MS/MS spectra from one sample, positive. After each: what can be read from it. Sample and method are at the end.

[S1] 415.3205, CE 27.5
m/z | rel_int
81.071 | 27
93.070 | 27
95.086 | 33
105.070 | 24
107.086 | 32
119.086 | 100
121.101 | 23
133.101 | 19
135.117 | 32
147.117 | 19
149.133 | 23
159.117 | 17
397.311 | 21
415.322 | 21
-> Ion formula C27H43O3+; adduct and structure open. Estimated probability 1.00.
Peaks:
  81.071 = C6H9+
  93.070 = C7H9+
  95.086 = C7H11+
  105.070 = C8H9+
  107.086 = C8H11+
  119.086 = C9H11+
  121.101 = C9H13+
  133.101 = C10H13+
  135.117 = C10H15+
  147.117 = C11H15+
  149.133 = C11H17+
  159.117 = C12H15+
  397.311 = C27H41O2+ loss of H2O
  415.322 = C27H43O3+ precursor

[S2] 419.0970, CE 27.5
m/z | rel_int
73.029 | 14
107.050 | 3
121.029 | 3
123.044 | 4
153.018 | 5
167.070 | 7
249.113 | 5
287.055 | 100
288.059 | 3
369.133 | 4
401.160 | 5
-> C20H18O10, [M+H]+: Kaempferol-3-O-arabinoside or an isomer (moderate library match). O=c1c(OC2OCC(O)C(O)C2O)c(-c2ccc(O)cc2)oc2cc(O)cc(O)c12 The isomer Juglanin (O=c1c(OC2OC(CO)C(O)C2O)c(-c2ccc(O)cc2)oc2cc(O)cc(O)c12) fits about as well. (Flavonoids).
Peaks:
  73.029 = C3H5O2+
  121.029 = C7H5O2+
  153.018 = C7H5O4+
  287.055 = C15H11O6+

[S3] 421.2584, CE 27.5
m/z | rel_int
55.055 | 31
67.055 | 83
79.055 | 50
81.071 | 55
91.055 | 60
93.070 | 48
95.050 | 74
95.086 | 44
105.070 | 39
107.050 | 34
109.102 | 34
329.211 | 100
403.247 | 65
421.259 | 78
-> Ion formula C24H37O6+; adduct and structure open. Estimated probability 0.99.
Peaks:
  55.055 = C4H7+
  67.055 = C5H7+
  79.055 = C6H7+
  81.071 = C6H9+
  91.055 = C7H7+
  93.070 = C7H9+
  95.050 = C6H7O+
  95.086 = C7H11+
  105.070 = C8H9+
  107.050 = C7H7O+
  109.102 = C8H13+
  329.211 = C21H29O3+ loss of C3H8O3
  403.247 = C24H35O5+ loss of H2O
  421.259 = C24H37O6+ precursor

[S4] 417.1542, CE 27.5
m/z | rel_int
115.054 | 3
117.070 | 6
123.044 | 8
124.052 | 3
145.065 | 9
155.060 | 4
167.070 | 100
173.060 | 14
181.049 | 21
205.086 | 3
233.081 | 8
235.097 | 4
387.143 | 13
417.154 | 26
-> Ion formula C22H25O8+; adduct and structure open. Class: Furanoid lignans. Estimated probability 0.99.
Peaks:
  117.070 = C9H9+
  123.044 = C7H7O2+
  145.065 = C10H9O+
  167.070 = C9H11O3+
  173.060 = C11H9O2+
  181.049 = C9H9O4+
  233.081 = C13H13O4+
  387.143 = C21H23O7+ loss of CH2O
  417.154 = C22H25O8+ precursor
Possible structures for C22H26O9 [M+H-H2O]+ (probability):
  Ciwujiatone, COc1cc(C(=O)C2COC(c3cc(OC)c(O)c(OC)c3)C2CO)cc(OC)c1O 0.34
  something else 0.66

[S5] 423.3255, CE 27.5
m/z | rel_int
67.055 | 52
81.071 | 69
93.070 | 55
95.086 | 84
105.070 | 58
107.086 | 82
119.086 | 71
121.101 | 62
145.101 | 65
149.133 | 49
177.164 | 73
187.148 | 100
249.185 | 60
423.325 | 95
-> Ion formula C29H43O2+; adduct and structure open. Class: Prenol lipids. Estimated probability 1.00.
Peaks:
  67.055 = C5H7+
  81.071 = C6H9+
  93.070 = C7H9+
  95.086 = C7H11+
  105.070 = C8H9+
  107.086 = C8H11+
  119.086 = C9H11+
  121.101 = C9H13+
  145.101 = C11H13+
  149.133 = C11H17+
  177.164 = C13H21+
  187.148 = C14H19+
  249.185 = C16H25O2+
  423.325 = C29H43O2+ precursor

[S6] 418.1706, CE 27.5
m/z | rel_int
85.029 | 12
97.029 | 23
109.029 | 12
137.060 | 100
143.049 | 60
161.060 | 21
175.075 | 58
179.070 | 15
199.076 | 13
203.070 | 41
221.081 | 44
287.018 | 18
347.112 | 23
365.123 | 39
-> Ion C18H28NO10+, likely [M+NH4]+ of C18H24O10; structure open. Estimated probability 0.98.
Peaks:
  85.029 = C4H5O2+
  97.029 = C5H5O2+
  109.029 = C6H5O2+
  137.060 = C8H9O2+
  143.049 = C10H7O+
  161.060 = C10H9O2+
  175.075 = C11H11O2+
  179.070 = C10H11O3+
  199.076 = C13H11O2+
  203.070 = C12H11O3+
  221.081 = C12H13O4+
  347.112 = C18H19O7+ loss of H9NO3
  365.123 = C18H21O8+ loss of 2 H2O + NH3

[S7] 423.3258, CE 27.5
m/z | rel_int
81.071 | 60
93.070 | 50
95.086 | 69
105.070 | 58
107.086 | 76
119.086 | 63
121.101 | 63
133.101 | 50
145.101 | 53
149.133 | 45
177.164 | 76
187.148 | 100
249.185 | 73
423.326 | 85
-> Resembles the [M+H-H2O]+ spectrum of enoxolone (CC1(C(=O)O)CCC2(C)CCC3(C)C(=CC(=O)C4C5(C)CCC(O)C(C)(C)C5CCC43C)C2C1, m/z 453.3363); the precursor differs by -CH2O. That gives C29H43O2+. The formula is firmer than the structure.
Peaks:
  81.071 = C6H9+
  93.070 = C7H9+
  95.086 = C7H11+
  105.070 = C8H9+
  107.086 = C8H11+
  119.086 = C9H11+
  121.101 = C9H13+
  133.101 = C10H13+
  145.101 = C11H13+
  149.133 = C11H17+
  187.148 = C14H19+
  423.326 = C29H43O2+ precursor

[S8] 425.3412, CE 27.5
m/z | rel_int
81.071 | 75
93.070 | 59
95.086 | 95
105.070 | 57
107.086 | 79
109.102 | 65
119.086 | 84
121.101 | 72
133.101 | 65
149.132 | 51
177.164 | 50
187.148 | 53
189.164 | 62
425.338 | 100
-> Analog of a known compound (CC(=CCCC(C)C1CCC2(C)C3=CCC4C(C)(C)C(=O)CCC4(C)C3CCC12C)C(=O)O); mass difference -30.0106, -CH2O. Formula C29H44O2, [M+H]+. The formula is firmer than the structure.
Peaks:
  81.071 = C6H9+
  93.070 = C7H9+
  95.086 = C7H11+
  105.070 = C8H9+
  107.086 = C8H11+
  109.102 = C8H13+
  119.086 = C9H11+
  121.101 = C9H13+
  133.101 = C10H13+
  149.132 = C11H17+
  177.164 = C13H21+
  187.148 = C14H19+
  189.164 = C14H21+
  425.338 = C29H45O2+ precursor

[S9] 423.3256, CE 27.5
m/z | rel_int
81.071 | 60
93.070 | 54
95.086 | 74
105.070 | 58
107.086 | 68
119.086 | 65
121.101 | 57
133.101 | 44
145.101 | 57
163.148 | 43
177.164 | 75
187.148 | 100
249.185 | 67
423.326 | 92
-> Ion formula C29H43O2+; adduct and structure open. Class: Prenol lipids. Estimated probability 1.00.
Peaks:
  81.071 = C6H9+
  93.070 = C7H9+
  95.086 = C7H11+
  105.070 = C8H9+
  107.086 = C8H11+
  119.086 = C9H11+
  121.101 = C9H13+
  133.101 = C10H13+
  145.101 = C11H13+
  163.148 = C12H19+
  177.164 = C13H21+
  187.148 = C14H19+
  249.185 = C16H25O2+
  423.326 = C29H43O2+ precursor

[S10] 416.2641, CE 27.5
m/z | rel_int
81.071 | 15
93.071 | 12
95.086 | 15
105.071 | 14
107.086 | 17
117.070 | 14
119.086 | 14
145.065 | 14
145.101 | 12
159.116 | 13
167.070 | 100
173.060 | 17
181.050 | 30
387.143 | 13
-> Ion C21H38NO7+, likely [M+NH4]+ of C21H34O7; structure open. Estimated probability 0.97.
Peaks:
  81.071 = C6H9+
  93.071 = C7H9+
  95.086 = C7H11+
  105.071 = C8H9+
  107.086 = C8H11+
  117.070 = C9H9+
  119.086 = C9H11+
  145.065 = C10H9O+
  145.101 = C11H13+
  159.116 = C12H15+
  167.070 = C9H11O3+
  173.060 = C11H9O2+
  181.050 = C9H9O4+

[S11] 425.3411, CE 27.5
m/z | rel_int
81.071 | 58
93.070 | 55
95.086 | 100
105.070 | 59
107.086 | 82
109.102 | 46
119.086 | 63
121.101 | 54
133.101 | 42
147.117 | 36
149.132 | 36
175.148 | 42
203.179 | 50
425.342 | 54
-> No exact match. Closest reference: methyl betulonate, C=C(C)C1CCC2(C(=O)OC)CCC3(C)C(CCC4C5(C)CCC(=O)C(C)(C)C5CCC43C)C12 ([M+H-H2O]+ 451.3571), shifted by -26.0157 (-C2H2). That gives C29H45O2+. Treat the relationship as a lead only.
Peaks:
  81.071 = C6H9+
  93.070 = C7H9+
  95.086 = C7H11+
  105.070 = C8H9+
  107.086 = C8H11+
  109.102 = C8H13+
  119.086 = C9H11+
  121.101 = C9H13+
  133.101 = C10H13+
  147.117 = C11H15+
  149.132 = C11H17+
  175.148 = C13H19+
  203.179 = C15H23+
  425.342 = C29H45O2+ precursor

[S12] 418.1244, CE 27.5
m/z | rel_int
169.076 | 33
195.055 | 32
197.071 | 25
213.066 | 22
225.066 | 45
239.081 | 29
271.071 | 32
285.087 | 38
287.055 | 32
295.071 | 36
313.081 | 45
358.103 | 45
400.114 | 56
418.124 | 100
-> Ion C19H20N3O8+, likely [M+H]+ of C19H19N3O8; structure open. Class: Harmala alkaloids. Estimated probability 0.97.
Peaks:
  169.076 = C11H9N2+
  195.055 = C12H7N2O+
  197.071 = C12H9N2O+
  213.066 = C12H9N2O2+
  225.066 = C13H9N2O2+
  239.081 = C14H11N2O2+
  271.071 = C14H11N2O4+
  285.087 = C15H13N2O4+
  287.055 = C15H11O6+
  295.071 = C16H11N2O4+
  313.081 = C16H13N2O5+
  358.103 = C17H16N3O6+ loss of C2H4O2
  400.114 = C19H18N3O7+ loss of H2O
  418.124 = C19H20N3O8+ precursor

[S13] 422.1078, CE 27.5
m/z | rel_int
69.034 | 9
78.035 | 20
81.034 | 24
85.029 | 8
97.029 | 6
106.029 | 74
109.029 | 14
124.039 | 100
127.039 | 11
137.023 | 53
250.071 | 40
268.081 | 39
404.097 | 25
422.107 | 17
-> Ion C19H20NO10+, likely [M+H]+ of C19H19NO10; structure open. Estimated probability 0.99.
Peaks:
  69.034 = C4H5O+
  78.035 = C5H4N+
  81.034 = C5H5O+
  85.029 = C4H5O2+
  97.029 = C5H5O2+
  106.029 = C6H4NO+
  109.029 = C6H5O2+
  124.039 = C6H6NO2+
  127.039 = C6H7O3+
  137.023 = C7H5O3+
  250.071 = C12H12NO5+
  268.081 = C12H14NO6+
  404.097 = C19H18NO9+ loss of H2O
  422.107 = C19H20NO10+ precursor

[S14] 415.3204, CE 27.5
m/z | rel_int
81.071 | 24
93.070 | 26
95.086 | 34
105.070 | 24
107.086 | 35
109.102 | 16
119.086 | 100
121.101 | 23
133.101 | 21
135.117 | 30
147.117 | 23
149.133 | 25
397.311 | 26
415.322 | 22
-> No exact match. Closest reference: Obeticholic acid, CCC1C(O)C2C3CCC(C(C)CCC(=O)O)C3(C)CCC2C2(C)CCC(O)CC12 ([M+H-2H2O]+ 385.3101), shifted by +30.0106 (+CH2O). Ion formula C27H43O3+. The formula is firmer than the structure.
Peaks:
  81.071 = C6H9+
  93.070 = C7H9+
  95.086 = C7H11+
  105.070 = C8H9+
  107.086 = C8H11+
  109.102 = C8H13+
  119.086 = C9H11+
  121.101 = C9H13+
  133.101 = C10H13+
  135.117 = C10H15+
  147.117 = C11H15+
  149.133 = C11H17+
  415.322 = C27H43O3+ precursor

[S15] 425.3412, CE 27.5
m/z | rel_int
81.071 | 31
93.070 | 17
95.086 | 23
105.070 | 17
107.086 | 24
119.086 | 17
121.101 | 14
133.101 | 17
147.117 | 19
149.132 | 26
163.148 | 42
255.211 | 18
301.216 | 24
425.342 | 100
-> Ion formula C29H45O2+; adduct and structure open. Class: Prenol lipids. Estimated probability 0.99.
Peaks:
  81.071 = C6H9+
  93.070 = C7H9+
  95.086 = C7H11+
  105.070 = C8H9+
  107.086 = C8H11+
  119.086 = C9H11+
  121.101 = C9H13+
  133.101 = C10H13+
  147.117 = C11H15+
  149.132 = C11H17+
  163.148 = C12H19+
  255.211 = C19H27+
  301.216 = C20H29O2+
  425.342 = C29H45O2+ precursor

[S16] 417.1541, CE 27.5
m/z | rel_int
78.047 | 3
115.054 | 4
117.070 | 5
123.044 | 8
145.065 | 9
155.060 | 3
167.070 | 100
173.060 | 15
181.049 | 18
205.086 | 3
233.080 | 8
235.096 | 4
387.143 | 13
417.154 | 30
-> Ion formula C22H25O8+; adduct and structure open. Class: Furanoid lignans. Estimated probability 0.99.
Peaks:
  117.070 = C9H9+
  123.044 = C7H7O2+
  145.065 = C10H9O+
  167.070 = C9H11O3+
  173.060 = C11H9O2+
  181.049 = C9H9O4+
  233.080 = C13H13O4+
  387.143 = C21H23O7+ loss of CH2O
  417.154 = C22H25O8+ precursor
Possible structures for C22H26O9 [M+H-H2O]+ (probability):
  Ciwujiatone, COc1cc(C(=O)C2COC(c3cc(OC)c(O)c(OC)c3)C2CO)cc(OC)c1O 0.34
  something else 0.66

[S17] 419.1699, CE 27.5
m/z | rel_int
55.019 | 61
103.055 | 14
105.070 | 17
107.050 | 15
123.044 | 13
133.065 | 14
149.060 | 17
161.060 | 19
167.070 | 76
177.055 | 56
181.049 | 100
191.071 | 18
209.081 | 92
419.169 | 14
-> Ion formula C22H27O8+; adduct and structure open. Estimated probability 1.00.
Peaks:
  55.019 = C3H3O+
  103.055 = C8H7+
  105.070 = C8H9+
  107.050 = C7H7O+
  123.044 = C7H7O2+
  133.065 = C9H9O+
  149.060 = C9H9O2+
  161.060 = C10H9O2+
  167.070 = C9H11O3+
  177.055 = C10H9O3+
  181.049 = C9H9O4+
  191.071 = C11H11O3+
  209.081 = C11H13O4+
  419.169 = C22H27O8+ precursor
Possible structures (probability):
  syringaresinol, COc1cc(C2OCC3C(c4cc(OC)c(O)c(OC)c4)OCC23)cc(OC)c1O as [M+H]+ 0.14
  COc1cc(C(O)C(CO)Oc2c(OC)cc(C=CCO)cc2OC)cc(OC)c1O as [M+H-H2O]+ 0.04
  COc1cc(C2OC(c3cc(OC)c(O)c(OC)c3)C(CO)C2CO)cc(OC)c1O as [M+H-H2O]+ 0.04
  something else 0.78

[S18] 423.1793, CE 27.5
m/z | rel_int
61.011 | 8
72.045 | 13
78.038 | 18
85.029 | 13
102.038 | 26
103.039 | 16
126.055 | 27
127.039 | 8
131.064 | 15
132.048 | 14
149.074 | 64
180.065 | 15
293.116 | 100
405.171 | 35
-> Ion C17H31N2O8S+, likely [M+H]+ of C17H30N2O8S; structure open. Estimated probability 0.97.
Peaks:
  61.011 = C2H5S+
  72.045 = C3H6NO+
  78.038 = C2H8NS+
  85.029 = C4H5O2+
  102.038 = C4H8NS+
  103.039 = C4H7O3+
  126.055 = C6H8NO2+
  127.039 = C6H7O3+
  131.064 = C5H11N2S+
  132.048 = C5H10NOS+
  149.074 = C5H13N2OS+
  180.065 = C9H10NO3+
  293.116 = C11H21N2O5S+
Possible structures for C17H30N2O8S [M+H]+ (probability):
  CC(C)(CO)C(O)C(=O)NCCC(=O)NCCSC(=O)CC(O)CCC(=O)O 0.11
  CC(O)(CC(=O)O)CC(=O)SCCNC(=O)CCNC(=O)C(O)C(C)(C)CO (in silico) 0.05
  something else 0.84

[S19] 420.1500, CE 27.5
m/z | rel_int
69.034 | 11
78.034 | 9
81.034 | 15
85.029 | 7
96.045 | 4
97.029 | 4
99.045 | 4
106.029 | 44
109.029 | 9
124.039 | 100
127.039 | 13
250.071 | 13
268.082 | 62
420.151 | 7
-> Ion C17H26NO11+, likely [M+H]+ of C17H25NO11; structure open. Class: Fatty Acyls. Estimated probability 0.99.
Peaks:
  69.034 = C4H5O+
  78.034 = C5H4N+
  81.034 = C5H5O+
  85.029 = C4H5O2+
  106.029 = C6H4NO+
  109.029 = C6H5O2+
  124.039 = C6H6NO2+
  127.039 = C6H7O3+
  268.082 = C12H14NO6+
  420.151 = C17H26NO11+ precursor
Possible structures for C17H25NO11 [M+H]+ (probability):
  O=C(OCC1OC(OCC(O)C(O)C(O)CO)C(O)C(O)C1O)c1cccnc1 (in silico) 0.16
  O=C(OCC1OC(OC(C(O)CO)C(O)CO)C(O)C(O)C1O)c1cccnc1 (in silico) 0.03
  O=C(OCC1OC(OC(CO)C(O)C(O)CO)C(O)C(O)C1O)c1cccnc1 (in silico) 0.03
  something else 0.78

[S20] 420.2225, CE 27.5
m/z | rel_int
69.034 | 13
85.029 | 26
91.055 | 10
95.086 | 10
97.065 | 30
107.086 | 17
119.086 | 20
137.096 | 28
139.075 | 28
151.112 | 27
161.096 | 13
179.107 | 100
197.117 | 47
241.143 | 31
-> Ion C19H34NO9+, likely [M+NH4]+ of C19H30O9; structure open. Estimated probability 0.99.
Peaks:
  69.034 = C4H5O+
  85.029 = C4H5O2+
  91.055 = C7H7+
  95.086 = C7H11+
  97.065 = C6H9O+
  107.086 = C8H11+
  119.086 = C9H11+
  137.096 = C9H13O+
  139.075 = C8H11O2+
  151.112 = C10H15O+
  161.096 = C11H13O+
  179.107 = C11H15O2+
  197.117 = C11H17O3+
  241.143 = C13H21O4+

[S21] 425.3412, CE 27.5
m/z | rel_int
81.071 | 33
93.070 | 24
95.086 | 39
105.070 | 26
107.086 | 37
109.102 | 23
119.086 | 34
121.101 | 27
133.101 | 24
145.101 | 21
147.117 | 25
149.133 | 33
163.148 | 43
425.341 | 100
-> Ion formula C29H45O2+; adduct and structure open. Class: Prenol lipids. Estimated probability 0.99.
Peaks:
  81.071 = C6H9+
  93.070 = C7H9+
  95.086 = C7H11+
  105.070 = C8H9+
  107.086 = C8H11+
  109.102 = C8H13+
  119.086 = C9H11+
  121.101 = C9H13+
  133.101 = C10H13+
  145.101 = C11H13+
  147.117 = C11H15+
  149.133 = C11H17+
  163.148 = C12H19+
  425.341 = C29H45O2+ precursor

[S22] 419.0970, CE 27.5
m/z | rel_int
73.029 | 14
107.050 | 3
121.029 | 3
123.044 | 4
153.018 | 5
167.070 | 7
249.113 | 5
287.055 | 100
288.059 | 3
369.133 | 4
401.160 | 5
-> Ion formula C20H19O10+; adduct and structure open. Class: Flavonoids. Estimated probability 1.00.
Peaks:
  73.029 = C3H5O2+
  153.018 = C7H5O4+
  167.070 = C9H11O3+
  287.055 = C15H11O6+

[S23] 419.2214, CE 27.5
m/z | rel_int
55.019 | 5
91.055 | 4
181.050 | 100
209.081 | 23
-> Level 4: C27H31O4+.
Peaks:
  55.019 = C3H3O+
  181.050 = C9H9O4+
  209.081 = C11H13O4+

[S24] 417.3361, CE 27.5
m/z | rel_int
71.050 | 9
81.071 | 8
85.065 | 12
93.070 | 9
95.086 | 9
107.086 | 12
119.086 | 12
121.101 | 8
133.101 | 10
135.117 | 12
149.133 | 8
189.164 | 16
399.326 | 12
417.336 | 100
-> Level 3: related to the [M+H-H2O]+ ion of Panaxatriol, CC1(C)CCCC(C)(C2CCC3(C)C2C(O)CC2C4(C)CCC(O)C(C)(C)C4C(O)CC23C)O1, with -C3H6 (-42.0470 Da). That gives C27H45O3+. The link is tentative.
Peaks:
  81.071 = C6H9+
  85.065 = C5H9O+
  93.070 = C7H9+
  95.086 = C7H11+
  107.086 = C8H11+
  119.086 = C9H11+
  121.101 = C9H13+
  133.101 = C10H13+
  135.117 = C10H15+
  149.133 = C11H17+
  189.164 = C14H21+
  399.326 = C27H43O2+ loss of H2O
  417.336 = C27H45O3+ precursor

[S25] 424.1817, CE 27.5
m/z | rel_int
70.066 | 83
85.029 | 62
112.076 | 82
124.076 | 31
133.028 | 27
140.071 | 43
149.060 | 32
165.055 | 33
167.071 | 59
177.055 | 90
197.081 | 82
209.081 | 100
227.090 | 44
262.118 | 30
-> Ion formula C17H30NO11+; adduct and structure open. Estimated probability 1.00.
Peaks:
  85.029 = C4H5O2+
  133.028 = C8H5O2+
  149.060 = C9H9O2+
  165.055 = C9H9O3+
  167.071 = C9H11O3+
  177.055 = C10H9O3+
  197.081 = C10H13O4+
  209.081 = C11H13O4+

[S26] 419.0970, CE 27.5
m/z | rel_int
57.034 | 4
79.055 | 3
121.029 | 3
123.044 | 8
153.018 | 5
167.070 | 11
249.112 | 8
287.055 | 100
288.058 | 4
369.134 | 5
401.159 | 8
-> Ion formula C20H19O10+; adduct and structure open. Class: Flavonoids. Estimated probability 1.00.
Peaks:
  123.044 = C7H7O2+
  153.018 = C7H5O4+
  167.070 = C9H11O3+
  287.055 = C15H11O6+

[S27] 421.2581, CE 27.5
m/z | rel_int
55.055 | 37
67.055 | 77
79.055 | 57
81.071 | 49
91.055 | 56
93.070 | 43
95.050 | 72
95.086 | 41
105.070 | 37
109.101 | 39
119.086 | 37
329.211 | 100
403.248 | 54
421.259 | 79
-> Ion formula C24H37O6+; adduct and structure open. Estimated probability 0.99.
Peaks:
  55.055 = C4H7+
  67.055 = C5H7+
  79.055 = C6H7+
  81.071 = C6H9+
  91.055 = C7H7+
  93.070 = C7H9+
  95.050 = C6H7O+
  95.086 = C7H11+
  105.070 = C8H9+
  109.101 = C8H13+
  119.086 = C9H11+
  329.211 = C21H29O3+ loss of C3H8O3
  403.248 = C24H35O5+ loss of H2O
  421.259 = C24H37O6+ precursor

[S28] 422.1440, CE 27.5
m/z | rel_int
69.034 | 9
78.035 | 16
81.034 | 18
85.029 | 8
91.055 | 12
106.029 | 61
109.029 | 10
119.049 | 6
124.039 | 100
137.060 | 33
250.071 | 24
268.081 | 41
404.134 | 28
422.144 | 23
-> Ion C20H24NO9+, likely [M+H]+ of C20H23NO9; structure open. Class: Organooxygen compounds. Estimated probability 0.99.
Peaks:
  69.034 = C4H5O+
  78.035 = C5H4N+
  81.034 = C5H5O+
  85.029 = C4H5O2+
  91.055 = C7H7+
  106.029 = C6H4NO+
  109.029 = C6H5O2+
  119.049 = C8H7O+
  124.039 = C6H6NO2+
  137.060 = C8H9O2+
  250.071 = C12H12NO5+
  268.081 = C12H14NO6+
  404.134 = C20H22NO8+ loss of H2O
  422.144 = C20H24NO9+ precursor
Possible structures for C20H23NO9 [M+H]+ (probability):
  O=C(OCC1OC(OCCc2ccc(O)c(O)c2)C(O)C(O)C1O)c1cccnc1 (in silico) 0.09
  O=C(OCC1OC(Oc2ccc(CCO)cc2O)C(O)C(O)C1O)c1cccnc1 (in silico) 0.07
  something else 0.84

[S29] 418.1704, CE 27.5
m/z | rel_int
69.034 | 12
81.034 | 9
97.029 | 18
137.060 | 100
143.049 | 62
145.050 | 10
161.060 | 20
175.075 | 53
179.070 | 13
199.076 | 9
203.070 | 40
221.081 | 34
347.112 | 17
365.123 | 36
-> Ion C18H28NO10+, likely [M+NH4]+ of C18H24O10; structure open. Estimated probability 0.98.
Peaks:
  69.034 = C4H5O+
  81.034 = C5H5O+
  97.029 = C5H5O2+
  137.060 = C8H9O2+
  143.049 = C10H7O+
  145.050 = C6H9O4+
  161.060 = C10H9O2+
  175.075 = C11H11O2+
  179.070 = C10H11O3+
  199.076 = C13H11O2+
  203.070 = C12H11O3+
  221.081 = C12H13O4+
  347.112 = C18H19O7+ loss of H9NO3
  365.123 = C18H21O8+ loss of 2 H2O + NH3

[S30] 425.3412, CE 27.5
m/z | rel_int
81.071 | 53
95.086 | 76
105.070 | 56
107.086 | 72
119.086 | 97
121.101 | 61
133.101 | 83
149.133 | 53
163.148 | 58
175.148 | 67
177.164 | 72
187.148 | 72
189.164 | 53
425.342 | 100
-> Level 3: related to the [M+H-H2O]+ ion of methyl betulonate, C=C(C)C1CCC2(C(=O)OC)CCC3(C)C(CCC4C5(C)CCC(=O)C(C)(C)C5CCC43C)C12, with -C2H2 (-26.0157 Da). Ion formula C29H45O2+. Treat the relationship as a lead only.
Peaks:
  81.071 = C6H9+
  95.086 = C7H11+
  105.070 = C8H9+
  107.086 = C8H11+
  119.086 = C9H11+
  121.101 = C9H13+
  133.101 = C10H13+
  149.133 = C11H17+
  163.148 = C12H19+
  175.148 = C13H19+
  177.164 = C13H21+
  187.148 = C14H19+
  189.164 = C14H21+
  425.342 = C29H45O2+ precursor

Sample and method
Source given for the study: Carya illinoinensis
Acquired on: Q Exactive
Study: Reference metabolome of Carya illinoinensis, several tissues, redundant spectra removed
